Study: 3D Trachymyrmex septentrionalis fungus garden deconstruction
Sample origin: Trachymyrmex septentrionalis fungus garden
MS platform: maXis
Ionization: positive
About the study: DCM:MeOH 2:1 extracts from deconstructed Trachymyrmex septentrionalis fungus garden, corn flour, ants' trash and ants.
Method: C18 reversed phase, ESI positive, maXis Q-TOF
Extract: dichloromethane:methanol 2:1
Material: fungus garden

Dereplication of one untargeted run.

{"title": "F1", "rt_seconds": 332, "precursor_charge": "1+", "parent_mz": 307.1904, "mz": [95.0489,95.0846,105.0711,107.0496,107.0861,109.1055,111.0829,117.0677,119.0868,123.0449,129.0735,131.0862,133.1022,139.0781,141.0913,145.1049,147.0827,147.1165,149.0960,151.1139,165.1311,175.1137,177.0918,179.1080,193.1234,245.1923,273.1884,291.1939], "int": [9,10,17,13,18,6,6,6,8,19,7,8,14,9,21,8,15,9,13,62,14,41,39,32,100,37,19,17], "ion": ["C6H7O+","","C8H9+","C7H7O+","C8H11+","","","","C9H11+","C7H7O2+","","C10H11+","C10H13+","","C8H13O2+","","","C11H15+","C10H13O+","","","","C11H13O2+","C11H15O2+","C12H17O2+","C17H25O+","",""]}
Annotation: Ion formula C18H27O4+; adduct and structure open.

{"title": "F2", "rt_seconds": 333, "precursor_charge": "1+", "parent_mz": 323.2213, "mz": [95.0510,105.0726,107.0488,107.0869,109.0651,111.0812,117.0708,119.0883,121.0655,123.0776,131.0850,133.0653,133.0999,137.0628,149.0971,151.1138,155.1075,157.1030,161.0958,165.1286,171.1193,193.1230,194.1269,207.1378,209.1198,235.1303,305.2104,323.2234], "int": [33,45,29,21,25,25,21,38,32,25,48,33,26,27,48,41,100,33,63,23,43,89,21,38,27,22,60,68], "ion": ["","","C7H7O+","C8H11+","C7H9O+","C7H11O+","C9H9+","","C8H9O+","","C10H11+","C9H9O+","","","C10H13O+","","C9H15O2+","","C11H13O+","C11H17O+","","C12H17O2+","","C13H19O2+","","","C19H29O3+","C19H31O4+ (precursor)"]}
Annotation: Ion formula C19H31O4+; adduct and structure open.

{"title": "F3", "rt_seconds": 342, "precursor_charge": "1+", "parent_mz": 339.2163, "mz": [105.0697,119.0932,125.0235,130.0788,131.0871,132.0826,137.0617,139.0394,144.0552,147.1218,149.0989,151.1189,159.0790,161.0975,165.0887,177.0880,179.0731,179.1074,180.1085,193.0891,209.1147,225.1152,241.1056,251.1631,261.1830,289.1902,313.2006,323.2433], "int": [7,7,30,7,22,7,6,15,7,9,31,7,11,13,9,8,9,100,12,9,10,11,11,6,29,14,7,7], "ion": ["C8H9+","","C6H5O3+","","C10H11+","","","C7H7O3+","","","","","","C11H13O+","","","","C11H15O2+","","","","","","","","","C17H29O5+",""]}
Annotation: Ion formula C19H31O5+; adduct and structure open.

{"title": "F4", "rt_seconds": 361, "precursor_charge": "1+", "parent_mz": 991.6714, "mz": [101.0728,104.1082,120.0796,136.0709,169.1494,181.0900,183.1514,184.0736,186.0747,212.1079,226.1222,229.1355,245.1499,301.0058,313.2772,335.1697,347.2500,367.1616,459.2456,460.2449,478.3286,496.3387,497.3400,498.3468,518.3194,519.3221,520.3326,883.7838], "int": [4,35,4,3,2,2,3,32,4,4,3,3,3,3,2,3,3,3,17,3,7,100,30,8,40,11,3,2], "ion": ["","C5H14NO+","","","","","","C5H15NO4P+","","","","","","","","","","","","","C24H49NO6P+","","","","","","",""]}
Annotation: Ion formula C48H101N2O14P2+; adduct and structure open.

{"title": "F5", "rt_seconds": 445, "precursor_charge": "1+", "parent_mz": 281.2469, "mz": [95.0870,96.0898,97.1039,99.0842,105.0715,107.0860,109.1029,111.0812,111.1189,119.0870,121.1027,123.0807,123.1174,133.1026,134.1065,135.1188,137.0959,137.1328,147.1173,149.1311,151.1133,161.1332,163.1492,165.1265,175.1488,179.1482,245.2271,246.2317], "int": [87,13,18,11,61,47,67,14,28,62,50,11,32,100,13,33,16,16,62,22,13,54,25,14,31,12,33,11], "ion": ["","","","","","C8H11+","","C7H11O+","","C9H11+","C9H13+","C8H11O+","C9H15+","C10H13+","","","C9H13O+","C10H17+","C11H15+","","C10H15O+","","C12H19+","","","","C18H29+",""]}
Annotation: Ion formula C18H33O2+; adduct and structure open.

{"title": "F6", "rt_seconds": 471, "precursor_charge": "1+", "parent_mz": 282.1597, "mz": [107.0506,120.0558,120.0861,123.0879,137.1347,139.1104,145.1004,149.1369,152.1096,158.1599,158.1823,161.1332,170.0961,180.0826,183.0640,193.1282,198.0931,200.1495,222.1106,223.0984,226.0986,227.0990,238.1252,266.1208,282.1589], "int": [6,26,6,5,6,5,12,8,6,5,5,5,8,6,10,5,11,6,7,8,100,15,7,7,33], "ion": ["C7H7O+","C6H6N3+","","","","","","","","","","C12H17+","C12H12N+","C13H10N+","","","C13H12NO+","","","","C13H12N3O+","","","","C17H20N3O+ (precursor)"]}
Annotation: C17H20N3O+; most likely C17H19N3O as [M+H]+. No structure assigned.
Structure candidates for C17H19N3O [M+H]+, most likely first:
- 0.37 2-(benzotriazol-2-yl)-6-tert-butyl-4-methylphenol, Cc1cc(-n2nc3ccccc3n2)c(O)c(C(C)(C)C)c1
- 0.63 none of these

{"title": "F7", "rt_seconds": 496, "precursor_charge": "1+", "parent_mz": 536.6118, "mz": [284.3308,285.3335,534.5980,536.6121], "int": [3,1,2,100], "ion": ["C19H42N+","","","C37H78N+ (precursor)"]}
Annotation: Ion formula C37H78N+; adduct and structure open.
Structure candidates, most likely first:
- 0.37 N-methyl-N-octadecyloctadecan-1-amine, CCCCCCCCCCCCCCCCCCN(C)CCCCCCCCCCCCCCCCCC as [M+H]+
- 0.19 heptadecyl-dimethyl-octadecylazanium, CCCCCCCCCCCCCCCCCC[N+](C)(C)CCCCCCCCCCCCCCCCC as [M]+
- 0.44 none of these

{"title": "F8", "rt_seconds": 545, "precursor_charge": "1+", "parent_mz": 429.3714, "mz": [97.1016,107.0858,109.1047,121.1026,135.0834,135.1155,137.0984,147.1166,149.0960,151.0778,163.1117,165.0920,166.0928,175.1139,177.0899,178.0965,188.1545,189.1248,191.1071,191.1399,201.1232,203.1290,205.1182,219.1360,233.1582,273.2568,356.3846,357.3947], "int": [10,11,13,13,8,8,19,10,13,14,18,100,13,10,22,9,9,13,30,10,13,11,22,10,10,8,13,15], "ion": ["C7H13+","C8H11+","","C9H13+","","","","C11H15+","C10H13O+","","C11H15O+","C10H13O2+","","","","","","","C12H15O2+","","","","","","","C20H33+","",""]}
Annotation: Ion formula C29H49O2+; adduct and structure open.

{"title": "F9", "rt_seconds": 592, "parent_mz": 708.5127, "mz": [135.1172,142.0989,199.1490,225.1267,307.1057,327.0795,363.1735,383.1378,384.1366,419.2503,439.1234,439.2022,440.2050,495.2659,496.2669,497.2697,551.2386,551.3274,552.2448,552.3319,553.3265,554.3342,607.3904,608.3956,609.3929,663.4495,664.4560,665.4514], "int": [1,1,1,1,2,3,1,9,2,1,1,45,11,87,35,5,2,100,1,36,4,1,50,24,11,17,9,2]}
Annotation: Not annotated.

{"title": "F10", "rt_seconds": 606, "precursor_charge": "1+", "parent_mz": 648.5550, "mz": [140.1084,157.0868,166.1238,167.1276,168.1354,169.1240,198.1159,245.1809,263.2021,291.1942,292.1956,324.3631,325.3611,328.3541,340.3551,406.4411,407.4492,420.4498,462.4686,474.4589,475.4691,492.4733,493.4833,535.3388,630.5436,631.5489,646.7076,648.5536], "int": [33,19,38,11,26,43,10,11,13,23,18,83,14,12,12,100,34,9,15,24,9,63,18,14,23,18,15,40], "ion": ["C8H14NO+","C8H13O3+","C10H16NO+","","","C10H17O2+","","","C17H27O2+","","","C22H46N+","","","","C28H56N+","","","C31H60NO+","","","","","","C40H72NO4+","","","C40H74NO5+ (precursor)"]}
Annotation: Ion formula C40H74NO5+; adduct and structure open.

{"title": "F11", "rt_seconds": 620, "precursor_charge": "1+", "parent_mz": 424.4139, "mz": [101.0608,324.3651,336.3619,337.3613,338.3777,339.3813,340.3893,364.3929,368.3901,380.3914,382.4037,383.4054,384.4202,406.4048,424.4140], "int": [3,3,2,1,100,21,3,5,2,3,21,5,2,1,5], "ion": ["","","","","C23H48N+","","","C25H50N+","","","C25H52NO+","","","","C27H54NO2+ (precursor)"]}
Annotation: Ion formula probably C27H54NO2+.
